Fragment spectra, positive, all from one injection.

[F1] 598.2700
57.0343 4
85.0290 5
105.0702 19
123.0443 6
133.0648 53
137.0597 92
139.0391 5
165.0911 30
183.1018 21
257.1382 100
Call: Likely formula C25H40O15 ([M+NH4]+, ion C25H44NO15+). CE 27.5.
Assigned peaks: 257.1382 C13H21O5+ | 183.1018 C10H15O3+ | 165.0911 C10H13O2+ | 139.0391 C7H7O3+ | 137.0597 C8H9O2+ | 133.0648 C9H9O+ | 123.0443 C7H7O2+ | 105.0702 C8H9+ | 85.0290 C4H5O2+ | 57.0343 C3H5O+

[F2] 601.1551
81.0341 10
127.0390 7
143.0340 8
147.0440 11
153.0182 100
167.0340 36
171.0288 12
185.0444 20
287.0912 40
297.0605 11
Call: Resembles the [M+H]+ spectrum of Resveratrol 4'-(6-galloylglucoside) (O=C(OCC1OC(Oc2ccc(C=Cc3cc(O)cc(O)c3)cc2)C(O)C(O)C1O)c1cc(O)c(O)c(O)c1, m/z 543.1497); the precursor differs by +C2H2O2. That gives C29H28O14 ([M+H]+). The link is tentative. CE 27.5.
Assigned peaks: 297.0605 C13H13O8+ | 287.0912 C16H15O5+ | 185.0444 C8H9O5+ | 171.0288 C7H7O5+ | 167.0340 C8H7O4+ | 153.0182 C7H5O4+ | 143.0340 C6H7O4+ | 127.0390 C6H7O3+ | 81.0341 C5H5O+

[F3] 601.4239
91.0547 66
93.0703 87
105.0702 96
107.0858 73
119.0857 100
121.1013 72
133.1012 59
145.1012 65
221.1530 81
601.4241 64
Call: The ion is C40H57O4+. Class: Prenol lipids. CE 27.5.
Assigned peaks: 601.4241 C40H57O4+ precursor | 221.1530 C14H21O2+ | 145.1012 C11H13+ | 133.1012 C10H13+ | 121.1013 C9H13+ | 119.0857 C9H11+ | 107.0858 C8H11+ | 105.0702 C8H9+ | 93.0703 C7H9+ | 91.0547 C7H7+

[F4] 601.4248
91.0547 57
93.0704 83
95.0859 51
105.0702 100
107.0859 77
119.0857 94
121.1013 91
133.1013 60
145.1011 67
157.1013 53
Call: The ion is C40H57O4+. Class: Prenol lipids. CE 27.5.
Assigned peaks: 157.1013 C12H13+ | 145.1011 C11H13+ | 133.1013 C10H13+ | 121.1013 C9H13+ | 119.0857 C9H11+ | 107.0859 C8H11+ | 105.0702 C8H9+ | 95.0859 C7H11+ | 93.0704 C7H9+ | 91.0547 C7H7+

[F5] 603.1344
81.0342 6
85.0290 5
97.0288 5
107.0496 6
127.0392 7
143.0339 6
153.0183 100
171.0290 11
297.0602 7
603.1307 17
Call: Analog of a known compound (O=C(OCC1OC(Oc2cc(O)c(C(=O)CCc3ccc(O)cc3)c(O)c2)C(O)C(O)C1O)c1cc(O)c(O)c(O)c1); mass difference +13.9793, +O -H2. So [M+H]+ of C28H26O15. The scaffold is a hypothesis. CE 27.5.
Assigned peaks: 603.1307 C28H27O15+ precursor | 297.0602 C13H13O8+ | 171.0290 C7H7O5+ | 153.0183 C7H5O4+ | 143.0339 C6H7O4+ | 127.0392 C6H7O3+ | 107.0496 C7H7O+ | 97.0288 C5H5O2+ | 85.0290 C4H5O2+ | 81.0342 C5H5O+

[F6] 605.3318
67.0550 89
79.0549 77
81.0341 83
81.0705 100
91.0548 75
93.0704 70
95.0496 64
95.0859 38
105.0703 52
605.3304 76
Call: The ion is C33H49O10+. CE 27.5.
Assigned peaks: 605.3304 C33H49O10+ precursor | 105.0703 C8H9+ | 95.0859 C7H11+ | 95.0496 C6H7O+ | 93.0704 C7H9+ | 91.0548 C7H7+ | 81.0705 C6H9+ | 81.0341 C5H5O+ | 79.0549 C6H7+ | 67.0550 C5H7+

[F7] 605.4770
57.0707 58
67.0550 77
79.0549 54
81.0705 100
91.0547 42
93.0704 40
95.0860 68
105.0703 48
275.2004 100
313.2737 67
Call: The ion is C37H65O6+. CE 27.5.
Assigned peaks: 313.2737 C19H37O3+ | 275.2004 C18H27O2+ | 105.0703 C8H9+ | 95.0860 C7H11+ | 93.0704 C7H9+ | 91.0547 C7H7+ | 81.0705 C6H9+ | 79.0549 C6H7+ | 67.0550 C5H7+ | 57.0707 C4H9+

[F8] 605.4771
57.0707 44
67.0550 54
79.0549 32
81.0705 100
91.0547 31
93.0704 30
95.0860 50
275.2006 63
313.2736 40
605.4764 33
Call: The ion is C37H65O6+. CE 27.5.
Assigned peaks: 605.4764 C37H65O6+ precursor | 313.2736 C19H37O3+ | 275.2006 C18H27O2+ | 95.0860 C7H11+ | 93.0704 C7H9+ | 91.0547 C7H7+ | 81.0705 C6H9+ | 79.0549 C6H7+ | 67.0550 C5H7+ | 57.0707 C4H9+

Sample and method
Organism listed for the study: Cheniella glauca
Mass spectrometer: Q Exactive
Data set: Reference metabolome of Cheniella glauca, several tissues, redundant spectra removed
